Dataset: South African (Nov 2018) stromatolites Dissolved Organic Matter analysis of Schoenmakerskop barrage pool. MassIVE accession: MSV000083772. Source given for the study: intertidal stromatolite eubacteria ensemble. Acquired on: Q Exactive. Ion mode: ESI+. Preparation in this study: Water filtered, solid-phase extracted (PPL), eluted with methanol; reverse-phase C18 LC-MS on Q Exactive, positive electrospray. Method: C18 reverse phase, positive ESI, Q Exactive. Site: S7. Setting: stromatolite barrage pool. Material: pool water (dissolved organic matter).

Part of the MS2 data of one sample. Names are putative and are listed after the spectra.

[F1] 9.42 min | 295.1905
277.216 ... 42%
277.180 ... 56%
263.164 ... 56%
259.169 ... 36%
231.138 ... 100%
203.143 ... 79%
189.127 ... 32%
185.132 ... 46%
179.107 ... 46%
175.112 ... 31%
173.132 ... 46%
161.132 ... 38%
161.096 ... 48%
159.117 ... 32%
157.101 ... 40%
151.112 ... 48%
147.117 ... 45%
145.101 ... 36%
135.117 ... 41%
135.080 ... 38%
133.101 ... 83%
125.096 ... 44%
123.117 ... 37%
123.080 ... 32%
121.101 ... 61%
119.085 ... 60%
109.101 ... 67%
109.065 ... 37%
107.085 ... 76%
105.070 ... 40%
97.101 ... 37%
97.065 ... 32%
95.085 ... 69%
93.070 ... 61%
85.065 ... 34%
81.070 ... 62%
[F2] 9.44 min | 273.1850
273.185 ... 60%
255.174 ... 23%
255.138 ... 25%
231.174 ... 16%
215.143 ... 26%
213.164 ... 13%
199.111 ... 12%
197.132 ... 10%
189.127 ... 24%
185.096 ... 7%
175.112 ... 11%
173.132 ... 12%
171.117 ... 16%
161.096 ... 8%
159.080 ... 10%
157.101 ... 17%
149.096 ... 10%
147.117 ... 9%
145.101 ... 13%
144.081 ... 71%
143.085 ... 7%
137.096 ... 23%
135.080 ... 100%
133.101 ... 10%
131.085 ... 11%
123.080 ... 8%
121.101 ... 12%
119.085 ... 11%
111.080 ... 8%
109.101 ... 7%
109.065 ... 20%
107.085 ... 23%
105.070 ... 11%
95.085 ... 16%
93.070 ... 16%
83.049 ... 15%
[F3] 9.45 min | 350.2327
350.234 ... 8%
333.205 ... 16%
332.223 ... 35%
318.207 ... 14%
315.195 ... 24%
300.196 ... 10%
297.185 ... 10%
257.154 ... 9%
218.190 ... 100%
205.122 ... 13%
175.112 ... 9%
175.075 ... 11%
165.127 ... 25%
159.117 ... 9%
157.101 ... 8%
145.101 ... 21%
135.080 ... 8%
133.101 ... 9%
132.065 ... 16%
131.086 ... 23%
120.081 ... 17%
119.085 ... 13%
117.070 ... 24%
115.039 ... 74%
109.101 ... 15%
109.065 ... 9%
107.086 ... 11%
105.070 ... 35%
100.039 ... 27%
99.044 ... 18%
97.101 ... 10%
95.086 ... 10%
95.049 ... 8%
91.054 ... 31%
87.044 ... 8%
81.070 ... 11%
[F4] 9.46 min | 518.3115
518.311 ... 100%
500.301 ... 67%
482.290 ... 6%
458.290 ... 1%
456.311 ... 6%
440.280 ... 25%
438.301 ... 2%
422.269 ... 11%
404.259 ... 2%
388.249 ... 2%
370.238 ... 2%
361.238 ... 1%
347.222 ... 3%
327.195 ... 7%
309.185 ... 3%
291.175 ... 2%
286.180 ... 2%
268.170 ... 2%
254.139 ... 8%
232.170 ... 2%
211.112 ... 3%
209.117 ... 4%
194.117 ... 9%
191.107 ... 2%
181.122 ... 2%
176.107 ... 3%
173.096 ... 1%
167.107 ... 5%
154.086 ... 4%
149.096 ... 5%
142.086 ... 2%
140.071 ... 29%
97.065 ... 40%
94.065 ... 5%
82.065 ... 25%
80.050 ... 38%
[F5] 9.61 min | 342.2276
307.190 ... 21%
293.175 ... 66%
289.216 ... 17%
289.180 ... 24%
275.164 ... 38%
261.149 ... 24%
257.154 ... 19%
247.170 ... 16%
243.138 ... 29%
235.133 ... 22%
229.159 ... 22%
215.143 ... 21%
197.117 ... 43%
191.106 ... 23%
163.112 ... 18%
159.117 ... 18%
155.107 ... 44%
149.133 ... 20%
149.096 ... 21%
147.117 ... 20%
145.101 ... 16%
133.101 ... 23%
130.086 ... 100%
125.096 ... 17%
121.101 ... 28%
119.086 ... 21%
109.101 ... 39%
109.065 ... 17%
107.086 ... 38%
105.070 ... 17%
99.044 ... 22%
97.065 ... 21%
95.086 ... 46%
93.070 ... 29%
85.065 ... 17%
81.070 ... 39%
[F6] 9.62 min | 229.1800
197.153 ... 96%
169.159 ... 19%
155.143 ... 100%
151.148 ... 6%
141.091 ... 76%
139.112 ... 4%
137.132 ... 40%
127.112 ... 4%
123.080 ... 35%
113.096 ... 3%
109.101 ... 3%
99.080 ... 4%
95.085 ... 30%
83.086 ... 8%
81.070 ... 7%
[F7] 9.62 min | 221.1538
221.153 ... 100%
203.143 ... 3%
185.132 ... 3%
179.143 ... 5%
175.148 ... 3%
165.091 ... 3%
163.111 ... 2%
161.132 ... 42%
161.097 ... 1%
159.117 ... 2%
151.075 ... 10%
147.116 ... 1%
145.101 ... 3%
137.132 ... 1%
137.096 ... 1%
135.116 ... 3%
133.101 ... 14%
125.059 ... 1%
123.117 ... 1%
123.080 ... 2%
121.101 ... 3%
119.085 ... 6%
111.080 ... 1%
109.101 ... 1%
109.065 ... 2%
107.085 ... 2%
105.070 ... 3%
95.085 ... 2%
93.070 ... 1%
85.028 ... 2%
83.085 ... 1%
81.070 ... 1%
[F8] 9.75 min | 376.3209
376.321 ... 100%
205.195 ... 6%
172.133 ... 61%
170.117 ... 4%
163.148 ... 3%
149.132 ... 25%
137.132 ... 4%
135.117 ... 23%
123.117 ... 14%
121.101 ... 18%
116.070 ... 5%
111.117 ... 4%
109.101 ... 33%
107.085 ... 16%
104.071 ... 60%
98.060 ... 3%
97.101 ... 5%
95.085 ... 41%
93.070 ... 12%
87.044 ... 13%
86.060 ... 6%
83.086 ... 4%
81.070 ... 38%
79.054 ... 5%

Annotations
F1 (295.1905): Ion C17H27O4+, likely [M+H]+ of C17H26O4; structure open.
Peaks: 81.070 = C6H9+; 85.065 = C5H9O+; 93.070 = C7H9+; 95.085 = C7H11+; 97.065 = C6H9O+; 97.101 = C7H13+; 105.070 = C8H9+; 107.085 = C8H11+; 109.065 = C7H9O+; 109.101 = C8H13+; 119.085 = C9H11+; 123.117 = C9H15+; 125.096 = C8H13O+; 135.080 = C9H11O+; 135.117 = C10H15+; 147.117 = C11H15+; 151.112 = C10H15O+; 157.101 = C12H13+; 159.117 = C12H15+; 161.096 = C11H13O+; 161.132 = C12H17+; 173.132 = C13H17+; 175.112 = C12H15O+; 179.107 = C11H15O2+; 185.132 = C14H17+; 189.127 = C13H17O+; 203.143 = C14H19O+ loss of C3H8O3; 231.138 = C15H19O2+ loss of C2H8O2; 259.169 = C17H23O2+ loss of 2 H2O; 263.164 = C16H23O3+ loss of CH4O; 277.180 = C17H25O3+ loss of H2O
F2 (273.1850): Composition C18H25O2+; not identified further.
Peaks: 83.049 = C5H7O+; 93.070 = C7H9+; 95.085 = C7H11+; 105.070 = C8H9+; 107.085 = C8H11+; 109.065 = C7H9O+; 109.101 = C8H13+; 111.080 = C7H11O+; 119.085 = C9H11+; 131.085 = C10H11+; 135.080 = C9H11O+; 137.096 = C9H13O+; 143.085 = C11H11+; 147.117 = C11H15+; 149.096 = C10H13O+; 157.101 = C12H13+; 159.080 = C11H11O+; 161.096 = C11H13O+; 171.117 = C13H15+; 173.132 = C13H17+; 175.112 = C12H15O+ loss of C6H10O; 185.096 = C13H13O+ loss of C5H12O; 189.127 = C13H17O+ loss of C5H8O; 197.132 = C15H17+ loss of C3H8O2; 199.111 = C14H15O+ loss of C4H10O; 213.164 = C16H21+ loss of C2H4O2; 215.143 = C15H19O+ loss of C3H6O; 231.174 = C16H23O+ loss of C2H2O; 255.174 = C18H23O+ loss of H2O; 273.185 = C18H25O2+ (precursor)
F3 (350.2327): Composition C20H32NO4+; not identified further.
Peaks: 81.070 = C6H9+; 87.044 = C4H7O2+; 91.054 = C7H7+; 95.049 = C6H7O+; 95.086 = C7H11+; 97.101 = C7H13+; 99.044 = C5H7O2+; 100.039 = C4H6NO2+; 105.070 = C8H9+; 107.086 = C8H11+; 109.065 = C7H9O+; 109.101 = C8H13+; 115.039 = C5H7O3+; 117.070 = C9H9+; 119.085 = C9H11+; 120.081 = C8H10N+; 131.086 = C10H11+; 132.065 = C5H10NO3+; 135.080 = C9H11O+; 157.101 = C12H13+; 159.117 = C12H15+; 165.127 = C11H17O+; 175.075 = C11H11O2+; 175.112 = C12H15O+; 205.122 = C13H17O2+; 218.190 = C15H24N+; 257.154 = C17H21O2+ loss of C3H11NO2; 297.185 = C20H25O2+ loss of 2 H2O + NH3; 300.196 = C19H26NO2+ loss of CH6O2; 315.195 = C20H27O3+ loss of H2O + NH3; 318.207 = C19H28NO3+ loss of CH4O; 332.223 = C20H30NO3+ loss of H2O; 333.205 = C20H29O4+ loss of NH3; 350.234 = C20H32NO4+ (precursor)
F4 (518.3115): Composition C29H44NO7+; not identified further.
Peaks: 80.050 = C5H6N+; 82.065 = C5H8N+; 94.065 = C6H8N+; 97.065 = C6H9O+; 140.071 = C7H10NO2+; 149.096 = C10H13O+; 154.086 = C8H12NO2+; 167.107 = C10H15O2+; 176.107 = C11H14NO+; 194.117 = C11H16NO2+; 209.117 = C12H17O3+; 211.112 = C15H15O+; 254.139 = C13H20NO4+; 309.185 = C21H25O2+; 327.195 = C21H27O3+; 347.222 = C21H31O4+; 422.269 = C27H36NO3+ loss of C2H8O4; 440.280 = C27H38NO4+ loss of C2H6O3; 456.311 = C28H42NO4+ loss of CH2O3; 482.290 = C29H40NO5+ loss of 2 H2O; 500.301 = C29H42NO6+ loss of H2O; 518.311 = C29H44NO7+ (precursor)
F5 (342.2276): Composition C18H32NO5+; not identified further.
Peaks: 81.070 = C6H9+; 85.065 = C5H9O+; 93.070 = C7H9+; 95.086 = C7H11+; 97.065 = C6H9O+; 99.044 = C5H7O2+; 105.070 = C8H9+; 107.086 = C8H11+; 109.065 = C7H9O+; 109.101 = C8H13+; 119.086 = C9H11+; 125.096 = C8H13O+; 147.117 = C11H15+; 149.096 = C10H13O+; 149.133 = C11H17+; 155.107 = C9H15O2+; 159.117 = C12H15+; 163.112 = C11H15O+; 197.117 = C11H17O3+; 215.143 = C15H19O+; 229.159 = C16H21O+; 243.138 = C16H19O2+ loss of C2H13NO3; 247.170 = C16H23O2+ loss of C2H9NO3; 257.154 = C17H21O2+ loss of CH11NO3; 261.149 = C16H21O3+ loss of C2H11NO2; 275.164 = C17H23O3+ loss of CH9NO2; 289.180 = C18H25O3+ loss of 2 H2O + NH3; 293.175 = C17H25O4+ loss of CH7NO; 307.190 = C18H27O4+ loss of H2O + NH3
F6 (229.1800): Ion C13H25O3+, likely [M+H]+ of C13H24O3; structure open.
Peaks: 81.070 = C6H9+; 83.086 = C6H11+; 95.085 = C7H11+; 99.080 = C6H11O+; 127.112 = C8H15O+; 137.132 = C10H17+ loss of C3H8O3; 139.112 = C9H15O+ loss of C4H10O2; 141.091 = C8H13O2+ loss of C5H12O; 151.148 = C11H19+ loss of C2H6O3; 155.143 = C10H19O+ loss of C3H6O2; 169.159 = C11H21O+ loss of C2H4O2; 197.153 = C12H21O2+ loss of CH4O
F7 (221.1538): Composition C14H21O2+; not identified further.
Peaks: 85.028 = C4H5O2+; 95.085 = C7H11+; 105.070 = C8H9+; 107.085 = C8H11+; 109.065 = C7H9O+; 119.085 = C9H11+; 135.116 = C10H15+ loss of C4H6O2; 151.075 = C9H11O2+ loss of C5H10; 161.132 = C12H17+ loss of C2H4O2; 163.111 = C11H15O+ loss of C3H6O; 165.091 = C10H13O2+ loss of C4H8; 175.148 = C13H19+ loss of CH2O2; 179.143 = C12H19O+ loss of C2H2O; 185.132 = C14H17+ loss of 2 H2O; 203.143 = C14H19O+ loss of H2O; 221.153 = C14H21O2+ (precursor)
F8 (376.3209): Ion C24H42NO2+, likely [M+H]+ of C24H41NO2; structure open.
Peaks: 79.054 = C6H7+; 81.070 = C6H9+; 83.086 = C6H11+; 86.060 = C4H8NO+; 87.044 = C4H7O2+; 93.070 = C7H9+; 95.085 = C7H11+; 97.101 = C7H13+; 98.060 = C5H8NO+; 104.071 = C4H10NO2+; 107.085 = C8H11+; 109.101 = C8H13+; 111.117 = C8H15+; 116.070 = C5H10NO2+; 123.117 = C9H15+; 135.117 = C10H15+; 137.132 = C10H17+; 149.132 = C11H17+; 163.148 = C12H19+; 170.117 = C9H16NO2+; 172.133 = C9H18NO2+; 205.195 = C15H25+; 376.321 = C24H42NO2+ (precursor)
